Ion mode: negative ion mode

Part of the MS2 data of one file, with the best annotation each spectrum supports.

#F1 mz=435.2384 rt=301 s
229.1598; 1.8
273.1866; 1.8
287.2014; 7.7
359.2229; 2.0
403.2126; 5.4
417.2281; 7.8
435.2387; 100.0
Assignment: C24H35O7-; most likely C24H36O7 as [M-H]-. No structure assigned. (p = 0.95).
Peaks:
  m/z 435.2387 precursor
  m/z 417.2281 C24H33O6-
  m/z 403.2126 C23H31O6-
  m/z 359.2229 C22H31O4-
  m/z 287.2014 C19H27O2-
  m/z 273.1866 C18H25O2-
  m/z 229.1598 C16H21O-

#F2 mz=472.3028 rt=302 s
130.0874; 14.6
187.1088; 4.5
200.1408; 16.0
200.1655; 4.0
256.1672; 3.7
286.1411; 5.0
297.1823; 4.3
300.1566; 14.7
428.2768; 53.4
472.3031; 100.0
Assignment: C23H42N3O7-; most likely C23H43N3O7 as [M-H]-. No structure assigned. Class: Polypeptides. (p = 0.97).
Peaks:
  m/z 472.3031 precursor
  m/z 428.2768 C21H38N3O6-
  m/z 300.1566 C13H22N3O5-
  m/z 297.1823 C15H25N2O4-
  m/z 286.1411 C12H20N3O5-
  m/z 256.1672 C12H22N3O3-
  m/z 200.1655 C11H22NO2-
  m/z 200.1408 C9H18N3O2-
  m/z 187.1088 C8H15N2O3-
  m/z 130.0874 C6H12NO2-

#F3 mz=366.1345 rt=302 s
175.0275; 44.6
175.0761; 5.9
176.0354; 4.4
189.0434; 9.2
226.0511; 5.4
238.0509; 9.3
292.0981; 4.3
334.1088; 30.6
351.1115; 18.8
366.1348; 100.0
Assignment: C21H20NO5-; most likely C21H21NO5 as [M-H]-. No structure assigned. (p = 0.82).
Peaks:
  m/z 366.1348 precursor
  m/z 351.1115 C20H17NO5-•
  m/z 334.1088 C20H16NO4-
  m/z 292.0981 C18H14NO3-
  m/z 238.0509 C14H8NO3-
  m/z 226.0511 C13H8NO3-
  m/z 189.0434 C10H7NO3-•
  m/z 176.0354 C9H6NO3-
  m/z 175.0761 C11H11O2-
  m/z 175.0275 C9H5NO3-•

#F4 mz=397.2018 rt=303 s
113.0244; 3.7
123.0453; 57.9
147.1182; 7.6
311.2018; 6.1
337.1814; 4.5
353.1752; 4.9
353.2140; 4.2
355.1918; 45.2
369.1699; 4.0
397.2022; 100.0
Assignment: Composition C24H29O5-; not identified further. (p = 1.00).
Peaks:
  m/z 397.2022 precursor
  m/z 369.1699 C22H25O5-
  m/z 355.1918 C22H27O4-
  m/z 353.1752 C22H25O4-
  m/z 337.1814 C22H25O3-
  m/z 311.2018 C21H27O2-
  m/z 147.1182 C11H15-
  m/z 123.0453 C7H7O2-
  m/z 113.0244 C5H5O3-

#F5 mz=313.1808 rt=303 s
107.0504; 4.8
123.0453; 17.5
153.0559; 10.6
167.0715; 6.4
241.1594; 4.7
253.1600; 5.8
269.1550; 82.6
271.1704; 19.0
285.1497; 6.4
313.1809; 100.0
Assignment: Composition C20H25O3-; not identified further. Class: Steroids and steroid derivatives. (p = 1.00).
Peaks:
  m/z 313.1809 precursor
  m/z 285.1497 C18H21O3-
  m/z 271.1704 C18H23O2-
  m/z 269.1550 C18H21O2-
  m/z 253.1600 C18H21O-
  m/z 241.1594 C17H21O-
  m/z 167.0715 C9H11O3-
  m/z 153.0559 C8H9O3-
  m/z 123.0453 C7H7O2-
  m/z 107.0504 C7H7O-

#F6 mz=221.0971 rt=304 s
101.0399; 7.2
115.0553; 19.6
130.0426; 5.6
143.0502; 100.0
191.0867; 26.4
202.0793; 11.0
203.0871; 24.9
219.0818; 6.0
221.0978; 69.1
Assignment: Composition C16H13O-; not identified further. (p = 1.00).
Peaks:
  m/z 221.0978 precursor
  m/z 203.0871 C16H11-
  m/z 202.0793 C16H10-•
  m/z 191.0867 C15H11-
  m/z 143.0502 C10H7O-
  m/z 115.0553 C9H7-
  m/z 101.0399 C8H5-

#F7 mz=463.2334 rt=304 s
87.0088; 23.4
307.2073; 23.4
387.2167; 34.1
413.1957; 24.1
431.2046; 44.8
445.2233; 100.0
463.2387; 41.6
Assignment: C25H35O8-; most likely C25H36O8 as [M-H]-. No structure assigned. (p = 0.96).
Peaks:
  m/z 463.2387 precursor
  m/z 445.2233 C25H33O7-
  m/z 387.2167 C23H31O5-
  m/z 307.2073 C22H27O-
  m/z 87.0088 C3H3O3-

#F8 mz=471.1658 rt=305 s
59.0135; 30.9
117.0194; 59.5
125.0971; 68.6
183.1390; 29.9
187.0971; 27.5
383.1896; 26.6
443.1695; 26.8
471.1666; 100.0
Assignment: Composition C25H27O9-; not identified further. This ion alone may not settle the call. (p = 0.94).
Peaks:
  m/z 471.1666 precursor
  m/z 187.0971 C9H15O4-
  m/z 183.1390 C11H19O2-
  m/z 125.0971 C8H13O-
  m/z 117.0194 C4H5O4-
  m/z 59.0135 C2H3O2-

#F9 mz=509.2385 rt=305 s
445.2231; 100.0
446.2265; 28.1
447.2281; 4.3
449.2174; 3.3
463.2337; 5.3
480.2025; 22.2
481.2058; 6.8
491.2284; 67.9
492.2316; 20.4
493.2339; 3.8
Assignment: Composition C26H37O10-; not identified further. This ion alone may not settle the call. (p = 0.93).
Peaks:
  m/z 491.2284 C26H35O9-
  m/z 463.2337 C25H35O8-
  m/z 445.2231 C25H33O7-

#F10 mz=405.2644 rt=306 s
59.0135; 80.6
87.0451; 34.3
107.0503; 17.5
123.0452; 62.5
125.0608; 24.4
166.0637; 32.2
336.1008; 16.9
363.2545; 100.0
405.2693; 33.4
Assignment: C24H37O5-; most likely C24H38O5 as [M-H]-. No structure assigned. (p = 0.87).
Peaks:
  m/z 405.2693 precursor
  m/z 363.2545 C22H35O4-
  m/z 166.0637 C9H10O3-•
  m/z 125.0608 C7H9O2-
  m/z 123.0452 C7H7O2-
  m/z 107.0503 C7H7O-
  m/z 87.0451 C4H7O2-
  m/z 59.0135 C2H3O2-

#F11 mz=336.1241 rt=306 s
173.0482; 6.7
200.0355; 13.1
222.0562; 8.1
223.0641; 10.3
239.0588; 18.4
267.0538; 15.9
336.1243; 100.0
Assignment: C20H18NO4-; most likely C20H19NO4 as [M-H]-. No structure assigned. (p = 0.94).
Peaks:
  m/z 336.1243 precursor
  m/z 267.0538 C15H9NO4-•
  m/z 239.0588 C14H9NO3-•
  m/z 223.0641 C14H9NO2-•
  m/z 222.0562 C14H8NO2-
  m/z 200.0355 C11H6NO3-
  m/z 173.0482 C10H7NO2-•

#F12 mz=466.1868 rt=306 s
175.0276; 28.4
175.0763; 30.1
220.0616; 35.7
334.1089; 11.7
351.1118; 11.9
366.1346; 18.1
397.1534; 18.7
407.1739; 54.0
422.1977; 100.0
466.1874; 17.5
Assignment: C26H28NO7-; most likely C26H29NO7 as [M-H]-. No structure assigned. (p = 0.91).
Peaks:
  m/z 466.1874 precursor
  m/z 422.1977 C25H28NO5-
  m/z 407.1739 C24H25NO5-•
  m/z 397.1534 C22H23NO6-•
  m/z 366.1346 C21H20NO5-
  m/z 351.1118 C20H17NO5-•
  m/z 334.1089 C20H16NO4-
  m/z 220.0616 C11H10NO4-
  m/z 175.0763 C11H11O2-
  m/z 175.0276 C9H5NO3-•

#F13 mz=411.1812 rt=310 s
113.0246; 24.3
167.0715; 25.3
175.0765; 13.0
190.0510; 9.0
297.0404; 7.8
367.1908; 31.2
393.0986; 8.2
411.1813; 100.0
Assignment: Composition C24H27O6-; not identified further. May be an in-source fragment. (p = 0.99).
Peaks:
  m/z 411.1813 precursor
  m/z 367.1908 C23H27O4-
  m/z 297.0404 C16H9O6-
  m/z 175.0765 C11H11O2-
  m/z 167.0715 C9H11O3-
  m/z 113.0246 C5H5O3-

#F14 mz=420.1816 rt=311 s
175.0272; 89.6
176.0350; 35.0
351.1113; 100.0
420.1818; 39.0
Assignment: C25H26NO5-; most likely C25H27NO5 as [M-H]-. No structure assigned. (p = 0.94).
Peaks:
  m/z 420.1818 precursor
  m/z 351.1113 C20H17NO5-•
  m/z 176.0350 C9H6NO3-
  m/z 175.0272 C9H5NO3-•

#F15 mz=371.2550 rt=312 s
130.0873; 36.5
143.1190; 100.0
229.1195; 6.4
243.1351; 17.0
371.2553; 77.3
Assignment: C19H35N2O5-; most likely C19H36N2O5 as [M-H]-. No structure assigned. Class: Carboxylic acids and derivatives. (p = 0.90).
Peaks:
  m/z 371.2553 precursor
  m/z 243.1351 C11H19N2O4-
  m/z 229.1195 C10H17N2O4-
  m/z 143.1190 C7H15N2O-
  m/z 130.0873 C6H12NO2-

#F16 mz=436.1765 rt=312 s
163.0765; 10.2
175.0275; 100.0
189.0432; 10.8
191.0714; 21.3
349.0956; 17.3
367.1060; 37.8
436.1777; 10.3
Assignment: C25H26NO6-; most likely C25H27NO6 as [M-H]-. No structure assigned. (p = 0.98).
Peaks:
  m/z 436.1777 precursor
  m/z 367.1060 C20H17NO6-•
  m/z 349.0956 C20H15NO5-•
  m/z 191.0714 C11H11O3-
  m/z 189.0432 C10H7NO3-•
  m/z 175.0275 C9H5NO3-•
  m/z 163.0765 C10H11O2-

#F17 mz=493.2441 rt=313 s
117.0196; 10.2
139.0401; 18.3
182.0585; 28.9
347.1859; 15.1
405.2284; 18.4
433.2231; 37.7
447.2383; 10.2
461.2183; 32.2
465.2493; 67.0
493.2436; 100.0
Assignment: Composition C26H37O9-; not identified further. (p = 0.99).
Peaks:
  m/z 493.2436 precursor
  m/z 465.2493 C25H37O8-
  m/z 461.2183 C25H33O8-
  m/z 447.2383 C25H35O7-
  m/z 433.2231 C24H33O7-
  m/z 405.2284 C23H33O6-
  m/z 347.1859 C20H27O5-
  m/z 182.0585 C9H10O4-•
  m/z 139.0401 C7H7O3-
  m/z 117.0196 C4H5O4-

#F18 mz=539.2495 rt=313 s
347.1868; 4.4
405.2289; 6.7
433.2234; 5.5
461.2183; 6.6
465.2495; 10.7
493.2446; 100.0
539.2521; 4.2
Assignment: Composition C27H39O11-; not identified further. (p = 1.00).
Peaks:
  m/z 539.2521 precursor
  m/z 493.2446 C26H37O9-
  m/z 465.2495 C25H37O8-
  m/z 461.2183 C25H33O8-
  m/z 433.2234 C24H33O7-
  m/z 405.2289 C23H33O6-
  m/z 347.1868 C20H27O5-

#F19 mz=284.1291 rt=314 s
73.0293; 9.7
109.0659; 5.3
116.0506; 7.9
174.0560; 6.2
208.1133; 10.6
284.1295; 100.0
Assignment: Composition C17H18NO3-; not identified further. (p = 1.00).
Peaks:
  m/z 284.1295 precursor
  m/z 208.1133 C15H14N-
  m/z 174.0560 C10H8NO2-
  m/z 116.0506 C8H6N-
  m/z 109.0659 C7H9O-
  m/z 73.0293 C3H5O2-

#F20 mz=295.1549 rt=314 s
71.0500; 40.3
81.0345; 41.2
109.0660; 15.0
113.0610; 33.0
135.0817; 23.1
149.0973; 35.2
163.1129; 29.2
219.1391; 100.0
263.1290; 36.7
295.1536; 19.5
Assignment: C16H23O5-; most likely C16H24O5 as [M-H]-. No structure assigned. (p = 0.98).
Peaks:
  m/z 295.1536 precursor
  m/z 263.1290 C15H19O4-
  m/z 219.1391 C14H19O2-
  m/z 163.1129 C11H15O-
  m/z 149.0973 C10H13O-
  m/z 135.0817 C9H11O-
  m/z 113.0610 C6H9O2-
  m/z 109.0660 C7H9O-
  m/z 81.0345 C5H5O-
  m/z 71.0500 C4H7O-

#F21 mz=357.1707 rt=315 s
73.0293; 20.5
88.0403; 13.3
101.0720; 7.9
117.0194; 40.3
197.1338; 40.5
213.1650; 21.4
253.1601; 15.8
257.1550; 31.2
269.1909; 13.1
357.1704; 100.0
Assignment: Composition C21H25O5-; not identified further. (p = 0.96).
Peaks:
  m/z 357.1704 precursor
  m/z 269.1909 C19H25O-
  m/z 257.1550 C17H21O2-
  m/z 253.1601 C18H21O-
  m/z 213.1650 C16H21-
  m/z 197.1338 C15H17-
  m/z 117.0194 C4H5O4-
  m/z 73.0293 C3H5O2-

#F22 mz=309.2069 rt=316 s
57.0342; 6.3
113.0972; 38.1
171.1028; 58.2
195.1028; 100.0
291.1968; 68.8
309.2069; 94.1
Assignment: Composition C18H29O4-; not identified further. Class: Fatty Acyls. (p = 1.00).
Peaks:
  m/z 309.2069 precursor
  m/z 291.1968 C18H27O3-
  m/z 195.1028 C11H15O3-
  m/z 171.1028 C9H15O3-
  m/z 113.0972 C7H13O-
  m/z 57.0342 C3H5O-

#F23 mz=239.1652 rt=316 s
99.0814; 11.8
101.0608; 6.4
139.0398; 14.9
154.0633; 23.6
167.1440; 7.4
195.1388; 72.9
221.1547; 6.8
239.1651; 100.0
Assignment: Composition C14H23O3-; not identified further. (p = 0.97).
Peaks:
  m/z 239.1651 precursor
  m/z 221.1547 C14H21O2-
  m/z 195.1388 C12H19O2-
  m/z 167.1440 C11H19O-
  m/z 154.0633 C8H10O3-•
  m/z 139.0398 C7H7O3-
  m/z 101.0608 C5H9O2-
  m/z 99.0814 C6H11O-

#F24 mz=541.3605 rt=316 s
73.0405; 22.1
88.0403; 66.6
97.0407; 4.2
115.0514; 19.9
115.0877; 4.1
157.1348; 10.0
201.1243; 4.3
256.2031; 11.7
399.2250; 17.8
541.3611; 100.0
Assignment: C27H49N4O7-; most likely C27H50N4O7 as [M-H]-. No structure assigned. (p = 0.94).
Peaks:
  m/z 541.3611 precursor
  m/z 399.2250 C18H31N4O6-
  m/z 256.2031 C13H26N3O2-
  m/z 201.1243 C9H17N2O3-
  m/z 157.1348 C8H17N2O-
  m/z 115.0877 C5H11N2O-
  m/z 115.0514 C4H7N2O2-
  m/z 97.0407 C4H5N2O-
  m/z 88.0403 C3H6NO2-
  m/z 73.0405 C2H5N2O-

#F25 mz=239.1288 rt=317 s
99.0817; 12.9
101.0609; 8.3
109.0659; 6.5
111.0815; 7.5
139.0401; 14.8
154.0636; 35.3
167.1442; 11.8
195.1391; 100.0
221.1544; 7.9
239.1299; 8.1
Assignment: Composition C13H19O4-; not identified further. (p = 0.99).
Peaks:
  m/z 239.1299 precursor
  m/z 195.1391 C12H19O2-
  m/z 167.1442 C11H19O-
  m/z 154.0636 C8H10O3-•
  m/z 139.0401 C7H7O3-
  m/z 111.0815 C7H11O-
  m/z 109.0659 C7H9O-
  m/z 101.0609 C5H9O2-
  m/z 99.0817 C6H11O-

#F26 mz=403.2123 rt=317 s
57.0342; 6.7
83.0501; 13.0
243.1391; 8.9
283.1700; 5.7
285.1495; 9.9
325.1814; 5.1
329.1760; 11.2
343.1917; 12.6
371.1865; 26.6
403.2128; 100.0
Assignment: Composition C23H31O6-; not identified further. (p = 1.00).
Peaks:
  m/z 403.2128 precursor
  m/z 371.1865 C22H27O5-
  m/z 343.1917 C21H27O4-
  m/z 329.1760 C20H25O4-
  m/z 325.1814 C21H25O3-
  m/z 285.1495 C18H21O3-
  m/z 283.1700 C19H23O2-
  m/z 243.1391 C16H19O2-
  m/z 83.0501 C5H7O-
  m/z 57.0342 C3H5O-

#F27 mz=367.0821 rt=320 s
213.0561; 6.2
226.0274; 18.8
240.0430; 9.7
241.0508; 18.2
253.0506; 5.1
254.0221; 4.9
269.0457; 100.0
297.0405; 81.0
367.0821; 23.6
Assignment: C20H15O7-; most likely C20H16O7 as [M-H]-. No structure assigned. (p = 0.88).
Peaks:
  m/z 367.0821 precursor
  m/z 297.0405 C16H9O6-
  m/z 269.0457 C15H9O5-
  m/z 253.0506 C15H9O4-
  m/z 241.0508 C14H9O4-
  m/z 213.0561 C13H9O3-

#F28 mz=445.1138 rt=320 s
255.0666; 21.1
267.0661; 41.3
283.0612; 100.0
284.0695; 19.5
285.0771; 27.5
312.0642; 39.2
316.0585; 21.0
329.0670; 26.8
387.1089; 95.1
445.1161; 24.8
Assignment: C22H21O10-; most likely C22H22O10 as [M-H]-. No structure assigned. (p = 0.94).
Peaks:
  m/z 445.1161 precursor
  m/z 387.1089 C20H19O8-
  m/z 329.0670 C17H13O7-
  m/z 316.0585 C16H12O7-•
  m/z 312.0642 C17H12O6-•
  m/z 285.0771 C16H13O5-
  m/z 284.0695 C16H12O5-•
  m/z 283.0612 C16H11O5-
  m/z 267.0661 C16H11O4-
  m/z 255.0666 C15H11O4-

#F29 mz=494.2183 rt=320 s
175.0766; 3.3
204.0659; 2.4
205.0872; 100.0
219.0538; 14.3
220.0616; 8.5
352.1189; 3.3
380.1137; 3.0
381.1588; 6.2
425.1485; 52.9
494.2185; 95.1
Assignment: C28H32NO7-; most likely C28H33NO7 as [M-H]-. No structure assigned. (p = 0.89).
Peaks:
  m/z 494.2185 precursor
  m/z 425.1485 C23H23NO7-•
  m/z 220.0616 C11H10NO4-
  m/z 219.0538 C11H9NO4-•
  m/z 205.0872 C12H13O3-

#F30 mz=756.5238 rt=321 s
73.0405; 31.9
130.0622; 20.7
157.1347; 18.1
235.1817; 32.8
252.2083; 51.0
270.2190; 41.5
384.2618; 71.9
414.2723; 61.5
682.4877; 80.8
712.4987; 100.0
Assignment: Composition C37H70N7O9-; not identified further. (p = 0.95).
Peaks:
  m/z 712.4987 C35H66N7O8-
  m/z 682.4877 C34H64N7O7-
  m/z 414.2723 C19H36N5O5-
  m/z 384.2618 C18H34N5O4-
  m/z 270.2190 C14H28N3O2-
  m/z 252.2083 C14H26N3O-
  m/z 235.1817 C14H23N2O-
  m/z 157.1347 C8H17N2O-
  m/z 130.0622 C4H8N3O2-
  m/z 73.0405 C2H5N2O-

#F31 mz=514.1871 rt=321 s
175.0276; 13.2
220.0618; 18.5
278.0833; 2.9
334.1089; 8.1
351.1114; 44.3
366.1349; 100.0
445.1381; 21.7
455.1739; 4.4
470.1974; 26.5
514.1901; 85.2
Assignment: C30H28NO7-; most likely C30H29NO7 as [M-H]-. No structure assigned. (p = 0.88).
Peaks:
  m/z 514.1901 precursor
  m/z 470.1974 C29H28NO5-
  m/z 366.1349 C21H20NO5-
  m/z 351.1114 C20H17NO5-•
  m/z 334.1089 C20H16NO4-
  m/z 220.0618 C11H10NO4-
  m/z 175.0276 C9H5NO3-•

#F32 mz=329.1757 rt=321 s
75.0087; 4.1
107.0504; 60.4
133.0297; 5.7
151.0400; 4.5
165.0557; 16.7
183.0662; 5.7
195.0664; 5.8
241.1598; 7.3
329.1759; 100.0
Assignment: Composition C20H25O4-; not identified further. May be an in-source fragment. (p = 1.00).
Peaks:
  m/z 329.1759 precursor
  m/z 241.1598 C17H21O-
  m/z 195.0664 C10H11O4-
  m/z 183.0662 C9H11O4-
  m/z 165.0557 C9H9O3-
  m/z 151.0400 C8H7O3-
  m/z 133.0297 C8H5O2-
  m/z 107.0504 C7H7O-
  m/z 75.0087 C2H3O3-

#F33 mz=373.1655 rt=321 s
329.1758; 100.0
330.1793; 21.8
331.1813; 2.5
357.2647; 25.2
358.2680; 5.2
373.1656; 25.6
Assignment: C21H25O6-; most likely C21H26O6 as [M-H]-. No structure assigned. (p = 0.99).
Peaks:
  m/z 373.1656 precursor
  m/z 329.1758 C20H25O4-

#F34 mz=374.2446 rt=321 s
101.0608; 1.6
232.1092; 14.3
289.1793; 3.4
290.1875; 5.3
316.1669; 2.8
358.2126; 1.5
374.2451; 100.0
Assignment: Composition C21H32N3O3-; not identified further. Class: Benzene and substituted derivatives. (p = 0.90).
Peaks:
  m/z 374.2451 precursor
  m/z 316.1669 C17H22N3O3-
  m/z 290.1875 C16H24N3O2-
  m/z 289.1793 C16H23N3O2-•
  m/z 232.1092 C12H14N3O2-
  m/z 101.0608 C5H9O2-

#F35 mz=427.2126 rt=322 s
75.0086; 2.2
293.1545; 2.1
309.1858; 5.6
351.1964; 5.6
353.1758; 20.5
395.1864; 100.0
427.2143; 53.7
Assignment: Composition C25H31O6-; not identified further. (p = 1.00).
Peaks:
  m/z 427.2143 precursor
  m/z 395.1864 C24H27O5-
  m/z 353.1758 C22H25O4-
  m/z 351.1964 C23H27O3-
  m/z 309.1858 C21H25O2-

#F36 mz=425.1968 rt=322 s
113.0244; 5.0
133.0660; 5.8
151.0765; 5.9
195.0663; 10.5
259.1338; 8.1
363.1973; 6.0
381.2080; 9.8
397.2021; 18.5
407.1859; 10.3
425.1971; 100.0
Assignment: Composition C25H29O6-; not identified further. (p = 1.00).
Peaks:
  m/z 425.1971 precursor
  m/z 407.1859 C25H27O5-
  m/z 397.2021 C24H29O5-
  m/z 381.2080 C24H29O4-
  m/z 363.1973 C24H27O3-
  m/z 259.1338 C16H19O3-
  m/z 195.0663 C10H11O4-
  m/z 151.0765 C9H11O2-
  m/z 133.0660 C9H9O-
  m/z 113.0244 C5H5O3-

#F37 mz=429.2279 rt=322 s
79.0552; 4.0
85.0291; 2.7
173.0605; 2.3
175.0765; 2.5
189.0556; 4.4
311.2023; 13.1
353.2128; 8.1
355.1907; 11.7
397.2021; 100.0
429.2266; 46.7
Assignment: Composition C25H33O6-; not identified further. (p = 1.00).
Peaks:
  m/z 429.2266 precursor
  m/z 397.2021 C24H29O5-
  m/z 355.1907 C22H27O4-
  m/z 353.2128 C23H29O3-
  m/z 311.2023 C21H27O2-
  m/z 189.0556 C11H9O3-

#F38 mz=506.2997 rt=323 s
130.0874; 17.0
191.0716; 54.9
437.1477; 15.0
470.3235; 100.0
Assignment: C24H45ClN3O6-; most likely C24H45N3O6 as [M+Cl]-. No structure assigned. This ion alone may not settle the call. (p = 0.90).
Peaks:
  m/z 470.3235 C24H44N3O6-
  m/z 191.0716 C11H11O3-
  m/z 130.0874 C6H12NO2-
